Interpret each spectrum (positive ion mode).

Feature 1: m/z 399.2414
89.0583 / 6 C4H9O2+
107.0823 / 3
133.0863 / 6 C6H13O3+
134.0887 / 6
151.0969 / 31 C6H15O4+
152.0992 / 3
190.1434 / 2
193.0848 / 3
228.1760 / 3
235.1952 / 3
257.2437 / 8
258.2562 / 2
259.1974 / 2
261.1181 / 2
295.2313 / 2
296.2930 / 61
297.2944 / 19
319.2827 / 100 C18H39O4+ (SO3 lost)
320.2813 / 23
321.2924 / 3
351.2410 / 2
381.2941 / 3
382.3175 / 3
383.3026 / 3
397.2437 / 4
397.3604 / 3
399.2392 / 2 C18H39O7S+ precursor
Annotation: C18H39O7S+; most likely C18H38O7S as [M+H]+. No structure assigned. Class: Organic sulfuric acids and derivatives. Confidence 0.94. Retention 6.0 min.
Candidates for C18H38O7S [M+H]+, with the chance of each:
2-[2-(2-dodecoxyethoxy)ethoxy]ethyl hydrogen sulfate, CCCCCCCCCCCCOCCOCCOCCOS(=O)(=O)O, p=0.50
none of these, p=0.50

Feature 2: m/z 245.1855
86.0971 / 27 C5H12N+
88.0349 / 2
118.0916 / 1
132.1053 / 5
133.1072 / 2
155.0719 / 2
176.0788 / 2
186.1089 / 2
197.1211 / 1
198.1255 / 2
199.1292 / 2
199.1809 / 3 C11H23N2O+ (CH2O2 lost)
205.1136 / 1
211.1336 / 2
217.1878 / 3
218.1175 / 2
243.1313 / 1
245.1847 / 100 C12H25N2O3+ precursor
Annotation: C12H25N2O3+; most likely C12H24N2O3 as [M+H]+. No structure assigned. Class: Carboxylic acids and derivatives. Confidence 0.95. Retention 2.2 min.
Candidates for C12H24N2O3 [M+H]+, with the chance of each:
Leucylleucine, CC(C)CC(N)C(=O)NC(CC(C)C)C(=O)O, p=0.34
H-Leu-Ile-OH, CCC(C)C(NC(=O)C(N)CC(C)C)C(=O)O, p=0.07
H-Ile-Leu-OH, CCC(C)C(N)C(=O)NC(CC(C)C)C(=O)O, p=0.04
none of these, p=0.55

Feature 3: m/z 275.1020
86.0615 / 2
105.0687 / 2
114.0567 / 2
118.0650 / 6 C8H8N+
130.0626 / 3
131.0695 / 2
143.0785 / 2
156.0822 / 4
158.1158 / 3
159.0914 / 81 C10H11N2+
160.0966 / 14
166.0662 / 2
168.0839 / 7
169.0842 / 4
184.0745 / 31 C12H10NO+ (C2H5NO3 lost)
185.0781 / 4
185.1117 / 2
188.0712 / 10 C11H10NO2+ (C3H5NO2 lost)
198.0558 / 2
202.0854 / 100 C12H12NO2+ (C2H3NO2 lost)
203.0889 / 13
229.1014 / 4
231.1122 / 23 C13H15N2O2+ (CO2 lost)
232.1153 / 6
240.0643 / 5 C14H10NO3+ (H2O + NH3 lost)
241.0730 / 2
258.0750 / 18 C14H12NO4+ (NH3 lost)
259.0824 / 6
273.1858 / 3
275.1022 / 98 C14H15N2O4+ precursor
Annotation: Formula only (level 4): ion C14H15N2O4+; adduct uncertain. Retention 2.4 min.

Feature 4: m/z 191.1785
93.0703 / 5 C7H9+ (C7H14 lost)
95.0843 / 8 C7H11+ (C7H12 lost)
97.0989 / 2
112.0381 / 7
121.1024 / 6
122.1027 / 6
135.1165 / 14 C10H15+ (C4H8 lost)
191.1785 / 100 C14H23+ precursor
Annotation: The ion is C14H23+. Confidence 0.96. Retention 6.6 min.

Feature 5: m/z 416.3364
85.0285 / 6 C4H5O2+
107.0829 / 3
119.0836 / 9
123.1181 / 2
132.0407 / 2
132.0588 / 3
144.1006 / 3 C7H14NO2+
145.0554 / 3
156.0783 / 5
157.1195 / 4
167.1434 / 2 C11H19O+
169.1256 / 4
183.1152 / 2 C14H15+
185.0744 / 2
191.1425 / 3 C13H19O+
204.1204 / 3
213.1606 / 2
227.1310 / 3
235.2052 / 2
237.2274 / 2
266.1689 / 4
270.2596 / 2
278.2888 / 2
297.2728 / 3
301.1352 / 3
339.2514 / 4 C20H35O4+ (C3H11NO lost)
350.2844 / 2
354.2586 / 2
357.2650 / 4 C20H37O5+ (C3H9N lost)
370.3455 / 2
373.2153 / 3
398.2816 / 2
413.3043 / 2
414.2692 / 2
414.3909 / 3
416.3391 / 100 C23H46NO5+ precursor
Annotation: Level 3: CAR 16:0;O | C23H45NO5 | [M+H]+. Retention 5.6 min.

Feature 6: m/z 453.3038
81.0695 / 2
89.0575 / 3
94.0722 / 2
133.0890 / 3
171.1379 / 100 C10H19O2+
171.1864 / 3
172.1401 / 13
174.1384 / 3
175.1035 / 5
179.0796 / 3
179.1095 / 2
189.1122 / 2
191.1110 / 3
203.0732 / 3
220.0849 / 2
223.0606 / 2
223.1276 / 2
297.2419 / 3
304.2190 / 2
313.2033 / 3
334.1193 / 3
357.1584 / 2
365.2468 / 3
380.2283 / 2
396.2885 / 2
432.3034 / 2
433.2633 / 5
437.3543 / 2
451.2752 / 6
453.3090 / 16 C22H45O9+ precursor
Annotation: The ion is C22H45O9+. This ion alone may not settle the call. Confidence 0.95. Retention 4.9 min.

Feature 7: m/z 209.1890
83.0494 / 1 C5H7O+
95.0858 / 3 C7H11+
96.0891 / 1
97.0659 / 3 C6H9O+
97.1007 / 2 C7H13+
99.0392 / 1
99.0810 / 1
101.0634 / 2
107.0889 / 3
109.1013 / 4 C8H13+
111.0834 / 2
111.1147 / 2
121.1022 / 4 C9H13+ (C5H12O lost)
123.1180 / 2
125.0955 / 1
135.1162 / 3 C10H15+ (C4H10O lost)
137.1284 / 1
139.0983 / 1
149.1305 / 1
172.1106 / 1
191.1788 / 35 C14H23+ (H2O lost)
191.9645 / 1
192.1776 / 4
209.1899 / 100 C14H25O+ precursor
Annotation: The ion is C14H25O+. Confidence 1.00. Retention 6.6 min.

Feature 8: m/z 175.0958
76.0371 / 11
111.0812 / 8 C7H11O+ (CH2O2 + H2O lost)
123.0813 / 7
139.0772 / 14
157.0856 / 56 C8H13O3+ (H2O lost)
158.0816 / 7
159.0740 / 6
175.0973 / 100 C8H15O4+ precursor
Annotation: C8H15O4+; most likely C8H14O4 as [M+H]+. No structure assigned. Confidence 0.95. Retention 2.6 min.
Candidates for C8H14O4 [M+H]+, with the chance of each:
Suberic acid, O=C(O)CCCCCCC(=O)O, p=0.19
none of these, p=0.81

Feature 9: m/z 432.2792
89.0591 / 11 C4H9O2+
103.0454 / 4
120.0759 / 3
129.1010 / 5
133.0878 / 20
165.1302 / 3
166.0417 / 4
170.0559 / 3
176.1004 / 6
177.1132 / 21 C8H17O4+
187.1085 / 3
199.1086 / 4
203.1056 / 4
205.1015 / 3
217.0872 / 3
226.1015 / 4
227.1008 / 3
227.1175 / 3
229.0089 / 3
229.0405 / 3
239.1478 / 6 C10H23O6+
240.1929 / 3
253.1509 / 3
257.1216 / 3
279.1421 / 6
286.1369 / 5
298.1819 / 4
318.1621 / 4
327.2042 / 4
330.2308 / 5
380.1572 / 3
413.1438 / 4
415.2528 / 100 C18H39O10+ (NH3 lost)
416.2536 / 25
430.2471 / 10
432.2814 / 56 C18H42NO10+ precursor
Annotation: The ion is C18H42NO10+. This ion alone may not settle the call. Confidence 0.95. Retention 2.6 min.

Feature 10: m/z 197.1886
81.0708 / 19 C6H9+
83.0877 / 16
85.0656 / 12 C5H9O+
95.0841 / 100 C7H11+
96.0902 / 14
97.1019 / 65 C7H13+
109.1021 / 31 C8H13+ (C5H12O lost)
123.1163 / 72 C9H15+ (C4H10O lost)
154.9675 / 11
179.1712 / 22
179.2146 / 3
180.1913 / 18
Annotation: The ion is C13H25O+. Confidence 1.00. Retention 6.6 min.

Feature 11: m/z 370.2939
101.0981 / 6
116.0670 / 5
125.0965 / 7 C8H13O+
132.0660 / 10 C5H10NO3+
147.0696 / 5
152.1398 / 6
164.1030 / 5
189.1189 / 4
191.1766 / 7
217.0284 / 5
217.1435 / 3
241.1777 / 5 C14H25O3+
248.1722 / 4
251.2386 / 4 C17H31O+
253.2147 / 5 C16H29O2+
254.2123 / 4
262.2526 / 3
263.2286 / 17
264.2492 / 10
268.2624 / 100 C17H34NO+
269.2661 / 19
278.1959 / 3
279.2043 / 5
280.2604 / 14
281.2905 / 6
291.1679 / 6
312.2281 / 5
315.1884 / 5
324.2427 / 6
324.3089 / 3
334.2805 / 3
343.1556 / 6
352.2790 / 7
353.2758 / 4
368.2558 / 4
370.2968 / 52 C21H40NO4+ precursor
Annotation: The ion is C21H40NO4+. Confidence 0.96. Retention 5.4 min.

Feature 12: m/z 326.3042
97.1007 / 9 C7H13+
108.0891 / 9
117.0581 / 8
118.0604 / 8
135.0825 / 9
165.1228 / 6
166.1579 / 9 C11H20N+
173.0276 / 6
193.1926 / 5
197.1273 / 5
225.1673 / 5
230.0939 / 8
231.2038 / 7
235.2059 / 18
236.2166 / 13
242.2604 / 9
257.0672 / 7
263.2019 / 8
266.2528 / 6
267.2527 / 9
268.2627 / 29 C17H34NO+ (C3H6O lost)
278.2802 / 7
280.2929 / 10
281.2238 / 6
290.2853 / 12 C20H36N+ (2 H2O lost)
291.1884 / 6
298.2699 / 5
301.1664 / 5
303.2853 / 6
306.2762 / 8
308.2950 / 100 C20H38NO+ (H2O lost)
309.2422 / 6
309.2954 / 13
324.2531 / 6
324.2736 / 5
326.3036 / 37 C20H40NO2+ precursor
Annotation: The ion is C20H40NO2+. Confidence 0.99. Retention 5.5 min.

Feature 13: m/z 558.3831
133.0836 / 3
134.0908 / 3
137.0537 / 2
171.1368 / 100 C10H19O2+
172.1408 / 18
177.1128 / 3
203.1891 / 2
211.1626 / 3
215.1620 / 3
319.1845 / 2
343.1835 / 2
499.2247 / 2
541.3580 / 15 C26H53O11+ (NH3 lost)
542.3580 / 11
558.3849 / 63 C26H56NO11+ precursor
Annotation: The ion is C26H56NO11+. This ion alone may not settle the call. Confidence 0.91. Retention 5.0 min.

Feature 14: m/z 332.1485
95.0872 / 7
97.0659 / 6 C6H9O+
99.0785 / 5
149.0590 / 100 C9H9O2+
150.0646 / 10
150.1368 / 5
153.1243 / 3
173.0608 / 5 C11H9O2+
199.1673 / 8
205.1617 / 5
219.2111 / 6
221.1898 / 3
223.0587 / 3
247.0823 / 4
259.2157 / 3
267.2246 / 5
270.2391 / 5
295.2007 / 4
299.2214 / 4
311.1161 / 4
313.2459 / 4
316.1330 / 4
330.1890 / 4
330.3006 / 4
Annotation: The ion is C18H22NO5+. Confidence 0.96. Retention 5.5 min.

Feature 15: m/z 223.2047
81.0677 / 4
85.1005 / 2
91.0545 / 4 C7H7+
95.0846 / 11 C7H11+
99.0773 / 2
109.1009 / 2
111.0822 / 4
113.0970 / 2
121.1012 / 11 C9H13+
122.1088 / 2
123.1147 / 3
125.0928 / 1
127.1077 / 5
135.1136 / 6
137.1322 / 2
138.1304 / 2
149.1275 / 3
150.1356 / 2
167.1422 / 3
177.1229 / 3
177.9597 / 3
205.1941 / 67 C15H25+ (H2O lost)
207.2063 / 2
223.2043 / 100 C15H27O+ precursor
Annotation: The ion is C15H27O+. Confidence 1.00. Retention 6.9 min.

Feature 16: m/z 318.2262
76.0393 / 23 C2H6NO2+
94.0784 / 8
95.0817 / 12
98.1014 / 9
99.0811 / 5 C6H11O+
109.0986 / 8
115.0711 / 10
123.1172 / 22 C9H15+
134.9755 / 5
139.0495 / 3
155.0721 / 5
159.1200 / 4
165.0978 / 4
187.1315 / 6 C10H19O3+
189.1603 / 40
191.0646 / 4
192.0752 / 6
207.1711 / 25
212.0782 / 5
236.1941 / 7
253.1183 / 5
259.1599 / 5
265.1381 / 7
269.9826 / 4
270.0166 / 7
282.2050 / 100 C16H28NO3+ (2 H2O lost)
283.2153 / 12
294.0570 / 11
295.1099 / 7
299.2715 / 5
299.6998 / 4
300.2159 / 77 C16H30NO4+ (H2O lost)
301.1671 / 8
301.2224 / 24
306.0031 / 5
316.1856 / 5
Annotation: C16H32NO5+; most likely C16H31NO5 as [M+H]+. No structure assigned. Class: Carboxylic acids and derivatives. Confidence 0.94. Retention 3.3 min.

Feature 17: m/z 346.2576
76.0407 / 17
95.0861 / 21 C7H11+
97.0988 / 12
99.0825 / 6
107.0864 / 9 C8H11+
109.0998 / 6 C8H13+
121.1026 / 7
127.1127 / 6 C8H15O+
130.0758 / 9
139.1102 / 12 C9H15O+
147.1162 / 6 C11H15+
151.1132 / 6
179.1523 / 8
197.1168 / 9
214.1452 / 14 C11H20NO3+
217.1176 / 7
217.1939 / 11 C16H25+
225.2225 / 7 C15H29O+
233.1929 / 8
235.2043 / 26 C16H27O+
253.2141 / 27 C16H29O2+ (C2H7NO3 lost)
271.2300 / 93
272.2298 / 10
275.1620 / 8
282.2517 / 11
284.1717 / 7
287.2007 / 18
288.2000 / 6
292.2321 / 6
310.2355 / 78 C18H32NO3+ (2 H2O lost)
311.2515 / 8
327.2120 / 7
328.2450 / 100 C18H34NO4+ (H2O lost)
329.2472 / 23
330.2603 / 7
346.2543 / 20 C18H36NO5+ precursor
Annotation: C18H36NO5+; most likely C18H35NO5 as [M+H]+. No structure assigned. Class: Carboxylic acids and derivatives. Confidence 0.93. Retention 4.4 min.
Candidates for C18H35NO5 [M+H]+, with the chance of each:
CCCCCCC(O)C(O)CCCCCCCC(=O)NCC(=O)O (in silico), p=0.05
O=C(O)CNC(=O)CCCCCCCC(O)CCCCCCCO (in silico), p=0.04
O=C(O)CNC(=O)CCCCCCCCC(O)CCCCCCO (in silico), p=0.04
none of these, p=0.87

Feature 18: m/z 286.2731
95.0840 / 6
111.0434 / 3
114.0599 / 12
133.0976 / 8
137.1332 / 9 C10H17+
152.0805 / 11
166.9740 / 5
216.1341 / 8
227.2059 / 3
227.2811 / 3
230.0671 / 11
239.2067 / 6
239.9715 / 5
240.2519 / 6
241.2350 / 6
243.2320 / 6 C15H31O2+ (C2H5N lost)
250.2530 / 12 C17H32N+ (2 H2O lost)
251.2897 / 3
262.2375 / 7
267.0836 / 11
267.2083 / 8
268.2652 / 100 C17H34NO+ (H2O lost)
269.2635 / 22
286.2759 / 25 C17H36NO2+ precursor
Annotation: C17H36NO2+; most likely C17H35NO2 as [M+H]+. No structure assigned. Confidence 0.92. Retention 5.3 min.

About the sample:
Species: Homo sapiens
Instrument: maXis
Preparation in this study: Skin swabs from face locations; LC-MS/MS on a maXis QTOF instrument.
Material: facial skin swab
Treatment: Colgate facial cleanser
Time: day 14, 4 hours after use
Project: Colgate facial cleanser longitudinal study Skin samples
